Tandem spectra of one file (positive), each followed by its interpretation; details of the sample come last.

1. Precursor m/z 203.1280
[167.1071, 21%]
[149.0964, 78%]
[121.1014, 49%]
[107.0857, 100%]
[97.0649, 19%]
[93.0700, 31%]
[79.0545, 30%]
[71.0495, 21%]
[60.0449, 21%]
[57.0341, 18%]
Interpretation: C10H19O4+; most likely C10H18O4 as [M+H]+. No structure assigned. Confidence 0.90. tR 153 s.
Peak assignments: 167.1071 = C10H15O2+ loss of 2 H2O; 149.0964 = C10H13O+ loss of 3 H2O; 121.1014 = C9H13+ loss of CH6O4; 107.0857 = C8H11+ loss of C2H8O4; 97.0649 = C6H9O+ loss of C4H10O3; 93.0700 = C7H9+ loss of C3H10O4; 79.0545 = C6H7+ loss of C4H12O4; 71.0495 = C4H7O+ loss of C6H12O3; 57.0341 = C3H5O+ loss of C7H14O3

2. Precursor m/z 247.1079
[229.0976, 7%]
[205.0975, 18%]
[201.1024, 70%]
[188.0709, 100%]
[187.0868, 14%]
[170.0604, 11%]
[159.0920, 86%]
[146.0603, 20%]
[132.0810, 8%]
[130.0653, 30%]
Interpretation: Putatively N-Acetyltryptophan (C13H14N2O3, [M+H]+): CC(=O)NC(Cc1c[nH]c2ccccc12)C(=O)O. Class: Carboxylic acids and derivatives. tR 176 s.
Peak assignments: 229.0976 = C13H13N2O2+ loss of H2O; 205.0975 = C11H13N2O2+ loss of C2H2O; 201.1024 = C12H13N2O+ loss of CH2O2; 188.0709 = C11H10NO2+ from *C(Cc1c[nH]c2ccccc12)C(=O)O; 187.0868 = C11H11N2O+ loss of C2H4O2; 170.0604 = C11H8NO+ loss of C2H7NO2; 159.0920 = C10H11N2+ tryptophan immonium; 146.0603 = C9H8NO+ loss of C4H7NO2; 132.0810 = C9H10N+ from *Cc1c[nH]c2ccccc12; 130.0653 = C9H8N+ indolylmethyl (quinolinium)

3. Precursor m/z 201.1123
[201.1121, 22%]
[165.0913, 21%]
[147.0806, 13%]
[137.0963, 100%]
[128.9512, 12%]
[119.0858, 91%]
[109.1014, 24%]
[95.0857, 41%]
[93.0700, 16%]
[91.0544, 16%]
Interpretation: Ion formula C10H17O4+; adduct and structure open. May be an in-source fragment. Confidence 1.00. tR 164 s.
Peak assignments: 201.1121 = C10H17O4+ (precursor); 165.0913 = C10H13O2+ loss of 2 H2O; 147.0806 = C10H11O+ loss of 3 H2O; 137.0963 = C9H13O+ loss of CH2O2 + H2O; 119.0858 = C9H11+ loss of CH6O4; 109.1014 = C8H13+ loss of C2H4O4; 95.0857 = C7H11+ loss of C3H6O4; 93.0700 = C7H9+ loss of C3H8O4; 91.0544 = C7H7+ loss of C3H10O4

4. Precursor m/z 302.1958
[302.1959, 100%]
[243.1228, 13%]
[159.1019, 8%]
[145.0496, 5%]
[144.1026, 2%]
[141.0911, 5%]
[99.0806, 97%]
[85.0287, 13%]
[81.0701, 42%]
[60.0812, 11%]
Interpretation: C15H28NO5+; most likely C15H27NO5 as [M+H]+. No structure assigned. Confidence 0.94. tR 148 s.
Structure candidates for C15H27NO5 [M+H]+, most likely first: CC1CCCC(CC(=O)OC(CC(=O)[O-])C[N+](C)(C)C)O1 (in silico), p=0.12; CCC1CCC(CC(=O)OC(CC(=O)[O-])C[N+](C)(C)C)O1 (in silico), p=0.03; other, p=0.85
Peak assignments: 302.1959 = C15H28NO5+ (precursor); 243.1228 = C12H19O5+ loss of C3H9N; 159.1019 = C8H15O3+ loss of C7H13NO2; 145.0496 = C6H9O4+ loss of C9H19NO; 141.0911 = C8H13O2+ loss of C7H15NO3; 99.0806 = C6H11O+; 85.0287 = C4H5O2+; 81.0701 = C6H9+; 60.0812 = C3H10N+

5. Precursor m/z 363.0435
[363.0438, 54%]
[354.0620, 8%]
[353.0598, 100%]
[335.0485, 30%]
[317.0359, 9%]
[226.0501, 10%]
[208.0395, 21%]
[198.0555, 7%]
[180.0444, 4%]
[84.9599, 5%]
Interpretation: No annotation. tR 139 s.

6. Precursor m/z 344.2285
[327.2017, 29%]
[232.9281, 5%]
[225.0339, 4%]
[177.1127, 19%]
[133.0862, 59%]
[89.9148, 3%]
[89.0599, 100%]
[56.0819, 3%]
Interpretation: [M+NH4]+ of C14H30O8: heptaethylene glycol, OCCOCCOCCOCCOCCOCCOCCO. Class: Organooxygen compounds. Confidence 0.95. tR 134 s.
Structure candidates for C14H30O8 [M+NH4]+, most likely first: heptaethylene glycol, OCCOCCOCCOCCOCCOCCOCCO, p=0.95; other, p=0.05
Peak assignments: 327.2017 = C14H31O8+ loss of NH3; 177.1127 = C8H17O4+ from *CCOCCOCCOCCO; 133.0862 = C6H13O3+ from *CCOCCOCCO; 89.0599 = C4H9O2+ from *CCOCCO

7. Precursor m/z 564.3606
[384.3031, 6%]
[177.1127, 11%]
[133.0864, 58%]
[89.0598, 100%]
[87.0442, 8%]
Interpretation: [M+NH4]+ of C24H50O13: dodecaethylene glycol, OCCOCCOCCOCCOCCOCCOCCOCCOCCOCCOCCOCCO. Class: Organooxygen compounds. Confidence 0.97. tR 178 s.
Structure candidates for C24H50O13 [M+NH4]+, most likely first: dodecaethylene glycol, OCCOCCOCCOCCOCCOCCOCCOCCOCCOCCOCCOCCO, p=0.97; other, p=0.03
Peak assignments: 177.1127 = C8H17O4+ from *CCOCCOCCOCCO; 133.0864 = C6H13O3+ from *CCOCCOCCO; 89.0598 = C4H9O2+ from *CCOCCO; 87.0442 = C4H7O2+

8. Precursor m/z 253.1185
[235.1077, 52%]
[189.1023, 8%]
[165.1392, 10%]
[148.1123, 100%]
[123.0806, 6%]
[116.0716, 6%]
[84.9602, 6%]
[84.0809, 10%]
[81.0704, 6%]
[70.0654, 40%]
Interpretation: Best ion formula, uncertain: C12H17N2O4+. Confidence 0.89. tR 172 s.
Structure candidates for C12H16N2O4 [M+H]+, most likely first: 4-[[(4S)-4-amino-4-carboxybutyl]amino]benzoic acid, NC(CCCNc1ccc(C(=O)O)cc1)C(=O)O, p=0.08; 3-ethyl-2,5-pyrazinedipropanoic acid, CCc1nc(CCC(=O)O)cnc1CCC(=O)O, p=0.04; other, p=0.88
Peak assignments: 235.1077 = C12H15N2O3+ loss of H2O; 189.1023 = C11H13N2O+ loss of CH2O2 + H2O; 165.1392 = C10H17N2+ loss of C2O4; 148.1123 = C10H14N+ loss of C2H3NO4; 123.0806 = C8H11O+ loss of C4H6N2O3; 116.0716 = C5H10NO2+ loss of C7H7NO2; 84.0809 = C5H10N+ loss of C7H7NO4; 81.0704 = C6H9+ loss of C6H8N2O4; 70.0654 = C4H8N+ loss of C8H9NO4

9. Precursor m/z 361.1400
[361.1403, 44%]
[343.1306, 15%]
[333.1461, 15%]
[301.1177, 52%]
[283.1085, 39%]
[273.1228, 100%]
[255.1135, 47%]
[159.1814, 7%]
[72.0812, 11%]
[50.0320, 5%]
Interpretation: C18H21N2O6+; most likely C18H20N2O6 as [M+H]+. No structure assigned. Confidence 0.93. tR 172 s.
Structure candidates for C18H20N2O6 [M+H]+, most likely first: CC1=C(CCC(=O)O)C(=Cc2[nH]c(C=O)c(C)c2CCC(=O)O)NC1=O (in silico), p=0.09; Cc1c(-c2[nH]c(C=O)c(CCC(=O)O)c2C)[nH]c(C=O)c1CCC(=O)O (in silico), p=0.03; Cc1c(C=O)[nH]c(-c2[nH]c(C=O)c(C)c2CCC(=O)O)c1CCC(=O)O (in silico), p=0.03; other, p=0.85
Peak assignments: 361.1403 = C18H21N2O6+ (precursor); 343.1306 = C18H19N2O5+ loss of H2O; 333.1461 = C17H21N2O5+ loss of CO; 301.1177 = C16H17N2O4+ loss of C2H4O2; 283.1085 = C16H15N2O3+ loss of C2H6O3; 273.1228 = C15H17N2O3+ loss of C3H4O3; 255.1135 = C15H15N2O2+ loss of C3H6O4; 72.0812 = C4H10N+

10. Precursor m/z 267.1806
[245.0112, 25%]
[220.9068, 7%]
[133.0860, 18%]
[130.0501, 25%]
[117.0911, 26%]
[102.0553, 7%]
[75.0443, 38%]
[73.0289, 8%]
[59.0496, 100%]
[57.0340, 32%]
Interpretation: C12H27O6+; most likely C12H26O6 as [M+H]+. No structure assigned. Confidence 0.98. tR 147 s.
Structure candidates for C12H26O6 [M+H]+, most likely first: CC(CO)OCC(C)OCC(C)OCC(O)CO, p=0.12; 3-[2-[2-(2-hydroxypropoxy)propoxy]propoxy]propane-1,2-diol, CC(O)COC(C)COC(C)COCC(O)CO, p=0.09; OCCCOCCCOCCCOCC(O)CO (in silico), p=0.04; other, p=0.75
Peak assignments: 133.0860 = C6H13O3+ loss of C6H14O3; 117.0911 = C6H13O2+ loss of C6H14O4; 75.0443 = C3H7O2+ loss of C9H20O4; 73.0289 = C3H5O2+ loss of C9H22O4; 59.0496 = C3H7O+; 57.0340 = C3H5O+

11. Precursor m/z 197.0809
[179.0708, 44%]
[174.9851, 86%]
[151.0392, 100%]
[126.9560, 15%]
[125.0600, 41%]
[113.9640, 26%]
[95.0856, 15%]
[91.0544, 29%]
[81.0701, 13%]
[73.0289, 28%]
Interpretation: C10H13O4+; most likely C10H12O4 as [M+H]+. No structure assigned. Class: Organooxygen compounds. Confidence 0.94. tR 123 s.
Structure candidates for C10H12O4 [M+H]+, most likely first: beta-Hydroxypropiovanillone, COc1cc(C(=O)CCO)ccc1O, p=0.20; other, p=0.80
Peak assignments: 179.0708 = C10H11O3+ loss of H2O; 151.0392 = C8H7O3+ loss of C2H6O; 125.0600 = C7H9O2+ loss of C3H4O2; 95.0856 = C7H11+ loss of C3H2O4; 91.0544 = C7H7+ loss of C3H6O4; 81.0701 = C6H9+ loss of C4H4O4; 73.0289 = C3H5O2+ loss of C7H8O2

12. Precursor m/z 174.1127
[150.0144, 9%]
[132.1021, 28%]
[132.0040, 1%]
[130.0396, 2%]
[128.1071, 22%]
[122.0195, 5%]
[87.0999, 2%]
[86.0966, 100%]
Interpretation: C8H16NO3+; most likely C8H15NO3 as [M+H]+. No structure assigned. Class: Carboxylic acids and derivatives. Confidence 1.00. tR 143 s.
Structure candidates for C8H15NO3 [M+H]+, most likely first: N-acetyl-l-leucine, CC(=O)NC(CC(C)C)C(=O)O, p=0.19; N-Acetyl-allo-isoleucine, CCC(C)C(NC(C)=O)C(=O)O, p=0.12; N-acetyl-d-norleucine, CCCCC(NC(C)=O)C(=O)O, p=0.10; other, p=0.59
Peak assignments: 132.1021 = C6H14NO2+ loss of C2H2O; 128.1071 = C7H14NO+ loss of CH2O2; 86.0966 = C5H12N+ loss of C3H4O3

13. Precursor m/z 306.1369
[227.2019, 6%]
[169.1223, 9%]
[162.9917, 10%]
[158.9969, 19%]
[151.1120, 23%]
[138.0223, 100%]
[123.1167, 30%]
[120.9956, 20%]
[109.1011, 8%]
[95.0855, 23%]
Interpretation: Ion formula C13H24NO5S+; adduct and structure open. Confidence 0.97. tR 155 s.
Peak assignments: 169.1223 = C10H17O2+ loss of C3H7NO3S; 151.1120 = C10H15O+ loss of C3H9NO4S; 138.0223 = C3H8NO3S+ loss of C10H16O2; 123.1167 = C9H15+ loss of C4H9NO5S; 120.9956 = C3H5O3S+ loss of C10H19NO2; 109.1011 = C8H13+ loss of C5H11NO5S; 95.0855 = C7H11+

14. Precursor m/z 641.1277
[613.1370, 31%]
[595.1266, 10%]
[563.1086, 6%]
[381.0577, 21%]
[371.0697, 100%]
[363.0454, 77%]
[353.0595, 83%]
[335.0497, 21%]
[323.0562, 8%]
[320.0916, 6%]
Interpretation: No confident match or formula. tR 142 s.

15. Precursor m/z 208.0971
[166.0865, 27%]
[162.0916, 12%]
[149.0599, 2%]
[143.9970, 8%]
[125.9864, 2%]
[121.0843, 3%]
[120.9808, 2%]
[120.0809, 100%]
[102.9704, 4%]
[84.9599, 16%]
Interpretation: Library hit: N-acetylphenylalanine; C11H13NO3; [M+H]+; CC(=O)NC(Cc1ccccc1)C(=O)O. (Organic acids and derivatives / Carboxylic acids and derivatives). tR 162 s.
Peak assignments: 166.0865 = C9H12NO2+ loss of C2H2O; 162.0916 = C10H12NO+ loss of CH2O2; 149.0599 = C9H9O2+ from *C(Cc1ccccc1)C(=O)O; 120.0809 = C8H10N+ phenylalanine immonium

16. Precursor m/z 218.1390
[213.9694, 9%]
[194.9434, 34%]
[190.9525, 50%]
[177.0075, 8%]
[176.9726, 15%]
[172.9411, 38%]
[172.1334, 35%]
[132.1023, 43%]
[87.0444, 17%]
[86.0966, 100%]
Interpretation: Ion formula C10H20NO4+; adduct and structure open. Class: Carboxylic acids and derivatives. Confidence 1.00. tR 145 s.
Peak assignments: 172.1334 = C9H18NO2+ loss of CH2O2; 132.1023 = C6H14NO2+ loss of C4H6O2; 87.0444 = C4H7O2+ loss of C6H13NO2; 86.0966 = C5H12N+ loss of C5H8O4

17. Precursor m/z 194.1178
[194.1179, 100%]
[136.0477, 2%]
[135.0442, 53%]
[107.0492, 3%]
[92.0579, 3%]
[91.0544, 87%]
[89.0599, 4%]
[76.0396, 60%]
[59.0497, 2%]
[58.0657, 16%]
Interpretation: Ion formula C11H16NO2+; adduct and structure open. Confidence 1.00. tR 127 s.
Peak assignments: 194.1179 = C11H16NO2+ (precursor); 135.0442 = C8H7O2+ loss of C3H9N; 91.0544 = C7H7+ loss of C4H9NO2; 76.0396 = C2H6NO2+ loss of C9H10; 58.0657 = C3H8N+ loss of C8H8O2

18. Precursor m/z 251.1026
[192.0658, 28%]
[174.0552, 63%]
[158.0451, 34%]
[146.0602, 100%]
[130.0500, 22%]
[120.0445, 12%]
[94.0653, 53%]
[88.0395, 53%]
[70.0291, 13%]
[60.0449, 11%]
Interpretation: C12H14N2O4, [M+H]+, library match (level 2). SMILES CC(=O)NC(CC(=O)c1ccccc1N)C(=O)O. tR 146 s.
Peak assignments: 192.0658 = C10H10NO3+ from *C(CC(=O)c1ccccc1N)C(=O)O; 174.0552 = C10H8NO2+ loss of C2H7NO2; 158.0451 = C6H8NO4+ from *C(=O)CC(NC(C)=O)C(=O)O; 146.0602 = C9H8NO+ loss of C3H7NO3; 130.0500 = C5H8NO3+ from *CC(NC(C)=O)C(=O)O; 120.0445 = C7H6NO+ from *C(=O)c1ccccc1N; 94.0653 = C6H8N+ from *c1ccccc1N; 88.0395 = C3H6NO2+ loss of C9H9NO2; 70.0291 = C3H4NO+ loss of C9H11NO3; 60.0449 = C2H6NO+ loss of C10H9NO3

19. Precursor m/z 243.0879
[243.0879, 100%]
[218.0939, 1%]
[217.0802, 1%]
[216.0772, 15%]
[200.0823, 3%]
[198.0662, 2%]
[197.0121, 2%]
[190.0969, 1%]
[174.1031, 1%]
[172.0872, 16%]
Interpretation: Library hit: lumichrome; C12H10N4O2; [M+H]+; Cc1cc2nc3nc(O)nc(O)c3nc2cc1C. Compound class: Organoheterocyclic compounds / Pteridines and derivatives. tR 193 s.
Peak assignments: 243.0879 = C12H11N4O2+ (precursor); 216.0772 = C11H10N3O2+ loss of HCN; 200.0823 = C11H10N3O+ loss of HNCO; 198.0662 = C11H8N3O+ loss of CH3NO; 172.0872 = C10H10N3+ loss of C2HNO2

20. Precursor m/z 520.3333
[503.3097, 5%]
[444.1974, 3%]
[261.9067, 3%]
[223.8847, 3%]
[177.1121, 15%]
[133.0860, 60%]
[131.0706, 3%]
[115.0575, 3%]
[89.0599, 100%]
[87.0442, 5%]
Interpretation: C22H46O12, seen as [M+NH4]+. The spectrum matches undecaethylene glycol, O(CCOCCOCCO)CCOCCOCCOCCOCCOCCOCCOCCO (MSI level 2). Belongs to Organic oxygen compounds > Organooxygen compounds. tR 172 s.
Peak assignments: 177.1121 = C8H17O4+ from *CCOCCOCCOCCO; 133.0860 = C6H13O3+ from *CCOCCOCCO; 131.0706 = C6H11O3+; 89.0599 = C4H9O2+ from *CCOCCO; 87.0442 = C4H7O2+

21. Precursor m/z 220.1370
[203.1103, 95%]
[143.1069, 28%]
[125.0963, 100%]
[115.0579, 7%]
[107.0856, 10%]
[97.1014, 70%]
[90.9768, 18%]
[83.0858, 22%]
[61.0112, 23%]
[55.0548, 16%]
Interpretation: Ion formula C10H22NO2S+; adduct and structure open. Class: Lactones. Confidence 0.96. tR 196 s.
Peak assignments: 203.1103 = C10H19O2S+ loss of NH3; 143.1069 = C8H15O2+ loss of C2H7NS; 125.0963 = C8H13O+ loss of C2H9NOS; 115.0579 = C6H11S+ loss of C4H11NO2; 107.0856 = C8H11+ loss of C2H11NO2S; 97.1014 = C7H13+ loss of C3H9NO2S; 83.0858 = C6H11+ loss of C4H11NO2S; 61.0112 = C2H5S+ loss of C8H17NO2; 55.0548 = C4H7+ loss of C6H15NO2S

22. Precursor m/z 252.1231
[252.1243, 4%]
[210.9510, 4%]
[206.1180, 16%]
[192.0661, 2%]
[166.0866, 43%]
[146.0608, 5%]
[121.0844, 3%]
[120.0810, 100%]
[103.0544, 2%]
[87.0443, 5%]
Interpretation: C13H18NO4+; most likely C13H17NO4 as [M+H]+. No structure assigned. Class: Carboxylic acids and derivatives. Confidence 0.99. tR 162 s.
Peak assignments: 252.1243 = C13H18NO4+ (precursor); 206.1180 = C12H16NO2+ loss of CH2O2; 166.0866 = C9H12NO2+ loss of C4H6O2; 146.0608 = C9H8NO+ loss of C4H10O3; 120.0810 = C8H10N+ loss of C5H8O4; 87.0443 = C4H7O2+ loss of C9H11NO2

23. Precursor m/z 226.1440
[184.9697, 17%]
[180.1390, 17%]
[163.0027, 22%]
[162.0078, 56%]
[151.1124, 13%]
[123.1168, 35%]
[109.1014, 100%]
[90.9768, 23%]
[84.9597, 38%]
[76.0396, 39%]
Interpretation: Ion formula C12H20NO3+; adduct and structure open. Class: Carboxylic acids and derivatives. Confidence 0.97. tR 159 s.
Peak assignments: 180.1390 = C11H18NO+ loss of CH2O2; 151.1124 = C10H15O+ loss of C2H5NO2; 123.1168 = C9H15+ loss of C3H5NO3; 109.1014 = C8H13+ loss of C4H7NO3; 76.0396 = C2H6NO2+ loss of C10H14O

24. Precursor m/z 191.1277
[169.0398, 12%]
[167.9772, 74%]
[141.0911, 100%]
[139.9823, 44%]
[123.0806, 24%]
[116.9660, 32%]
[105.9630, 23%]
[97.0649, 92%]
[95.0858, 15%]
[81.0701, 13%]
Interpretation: C9H19O4+; most likely C9H18O4 as [M+H]+. No structure assigned. Confidence 0.95. tR 129 s.
Peak assignments: 141.0911 = C8H13O2+ loss of CH6O2; 123.0806 = C8H11O+ loss of CH8O3; 97.0649 = C6H9O+ loss of C3H10O3; 95.0858 = C7H11+ loss of C2H8O4; 81.0701 = C6H9+ loss of C3H10O4

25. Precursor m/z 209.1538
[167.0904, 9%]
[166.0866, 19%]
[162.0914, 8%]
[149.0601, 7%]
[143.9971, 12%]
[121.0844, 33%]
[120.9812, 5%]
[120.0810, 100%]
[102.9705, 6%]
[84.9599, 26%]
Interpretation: Not annotated. tR 160 s.

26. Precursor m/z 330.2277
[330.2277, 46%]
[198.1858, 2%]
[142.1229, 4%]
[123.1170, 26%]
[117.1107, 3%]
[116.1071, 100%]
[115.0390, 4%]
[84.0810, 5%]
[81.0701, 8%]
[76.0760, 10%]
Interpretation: C17H32NO5+; most likely C17H31NO5 as [M+H]+. No structure assigned. Class: Fatty Acyls. Confidence 0.97. tR 155 s.
Structure candidates for C17H31NO5 [M+H]+, most likely first: COCCN1C(C)(C)CC(OC(=O)CCCC(=O)O)CC1(C)C (in silico), p=0.09; COCCN1C(C)(C)CC(OC(=O)CCC(=O)OC)CC1(C)C (in silico), p=0.06; other, p=0.85
Peak assignments: 330.2277 = C17H32NO5+ (precursor); 142.1229 = C8H16NO+ loss of C9H16O4; 123.1170 = C9H15+; 116.1071 = C6H14NO+; 84.0810 = C5H10N+; 81.0701 = C6H9+; 76.0760 = C3H10NO+

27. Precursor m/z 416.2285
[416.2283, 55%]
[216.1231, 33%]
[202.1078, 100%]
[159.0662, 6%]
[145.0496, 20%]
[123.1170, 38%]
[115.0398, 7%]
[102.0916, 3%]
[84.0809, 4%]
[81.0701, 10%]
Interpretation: C20H34NO8+; most likely C20H33NO8 as [M+H]+. No structure assigned. Confidence 0.94. tR 159 s.
Peak assignments: 416.2283 = C20H34NO8+ (precursor); 216.1231 = C10H18NO4+; 202.1078 = C9H16NO4+; 159.0662 = C7H11O4+; 145.0496 = C6H9O4+; 123.1170 = C9H15+; 115.0398 = C5H7O3+; 81.0701 = C6H9+

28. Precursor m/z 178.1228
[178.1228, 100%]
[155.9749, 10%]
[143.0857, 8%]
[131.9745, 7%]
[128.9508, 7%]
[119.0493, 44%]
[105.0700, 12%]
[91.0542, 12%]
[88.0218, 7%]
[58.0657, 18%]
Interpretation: C11H16NO+; most likely C11H15NO as [M+H]+. No structure assigned. Confidence 0.91. tR 164 s.
Peak assignments: 178.1228 = C11H16NO+ (precursor); 143.0857 = C11H11+ loss of H2O + NH3; 119.0493 = C8H7O+ loss of C3H9N; 105.0700 = C8H9+ loss of C3H7NO; 91.0542 = C7H7+ loss of C4H9NO; 58.0657 = C3H8N+ loss of C8H8O

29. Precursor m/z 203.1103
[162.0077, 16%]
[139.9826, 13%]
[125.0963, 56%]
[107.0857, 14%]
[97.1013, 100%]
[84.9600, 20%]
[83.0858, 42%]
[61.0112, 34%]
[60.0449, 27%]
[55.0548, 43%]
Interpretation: Ion formula C10H19O2S+; adduct and structure open. Confidence 0.98. tR 196 s.
Peak assignments: 125.0963 = C8H13O+ loss of C2H6OS; 107.0857 = C8H11+ loss of C2H8O2S; 97.1013 = C7H13+ loss of C3H6O2S; 83.0858 = C6H11+ loss of C4H8O2S; 61.0112 = C2H5S+ loss of C8H14O2; 55.0548 = C4H7+ loss of C6H12O2S

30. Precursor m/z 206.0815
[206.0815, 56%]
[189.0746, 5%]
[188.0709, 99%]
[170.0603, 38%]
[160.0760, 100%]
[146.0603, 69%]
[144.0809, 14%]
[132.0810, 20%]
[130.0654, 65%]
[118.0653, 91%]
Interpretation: Putatively Indolelactic acid (C11H11NO3, [M+H]+): c1ccc2c(CC(O)C(=O)O)c[nH]c2c1. Belongs to Organoheterocyclic compounds / Indoles and derivatives. tR 169 s.
Peak assignments: 206.0815 = C11H12NO3+ (precursor); 188.0709 = C11H10NO2+ loss of H2O; 170.0603 = C11H8NO+ loss of 2 H2O; 160.0760 = C10H10NO+ loss of CH2O2; 146.0603 = C9H8NO+ loss of C2H4O2; 144.0809 = C10H10N+ loss of CH2O3; 132.0810 = C9H10N+ from *Cc1c[nH]c2ccccc12; 130.0654 = C9H8N+ indolylmethyl (quinolinium); 118.0653 = C8H8N+ from *c1c[nH]c2ccccc12
